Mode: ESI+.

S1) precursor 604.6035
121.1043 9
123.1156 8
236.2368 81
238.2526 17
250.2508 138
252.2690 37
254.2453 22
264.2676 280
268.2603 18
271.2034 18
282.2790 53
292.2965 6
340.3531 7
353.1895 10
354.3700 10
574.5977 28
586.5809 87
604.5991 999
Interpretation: [M+H-H2O]+ of Cer 40:1;O2, C40H79NO3 (rule-based lipid annotation). Sum composition; the individual chains are not resolved. RT 511 s.
Assigned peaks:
  236.2368 C16H30N+
  238.2526 C16H32N+
  250.2508 C17H32N+
  252.2690 C17H34N+
  264.2676 C18H34N+
  282.2790 C18H36NO+
  604.5991 C40H78NO2+ (precursor)

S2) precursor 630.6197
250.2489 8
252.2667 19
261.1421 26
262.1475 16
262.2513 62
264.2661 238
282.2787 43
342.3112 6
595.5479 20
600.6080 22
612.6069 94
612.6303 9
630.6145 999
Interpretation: Level 3: Cer 18:1;O2/24:1 | C42H81NO3 | [M+H-H2O]+. RT 512 s.
Assigned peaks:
  252.2667 C17H34N+
  262.2513 C18H32N+
  264.2661 C18H34N+
  282.2787 C18H36NO+
  600.6080 C41H78NO+ (loss of CH2O)
  612.6069 C42H78NO+ (loss of H2O)
  630.6145 C42H80NO2+ (precursor)

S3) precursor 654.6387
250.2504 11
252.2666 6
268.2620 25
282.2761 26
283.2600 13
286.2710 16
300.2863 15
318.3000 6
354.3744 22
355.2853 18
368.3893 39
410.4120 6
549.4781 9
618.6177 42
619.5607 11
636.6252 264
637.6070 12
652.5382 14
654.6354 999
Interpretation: Likely formula C41H83NO4 ([M+H]+, ion C41H84NO4+). Likely class: Sphingolipids. RT 512 s.
Assigned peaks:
  268.2620 C17H34NO+
  368.3893 C24H50NO+
  618.6177 C41H80NO2+ (loss of 2 H2O)
  636.6252 C41H82NO3+ (loss of H2O)
  637.6070 C41H81O4+ (loss of NH3)
  654.6354 C41H84NO4+ (precursor)

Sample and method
Sample origin: Ovis aries
Study design: Pregnant sheep were exposed to three doses of bisphenol A (BPA) during gestation, and plasma lipid profiles were compared with untreated controls. The aim is to test whether gestational BPA exposure alters circulating free fatty acids and causes dyslipidemia.
Sample metadata: dose: medium; treatment: gestational BPA; material: plasma
Study: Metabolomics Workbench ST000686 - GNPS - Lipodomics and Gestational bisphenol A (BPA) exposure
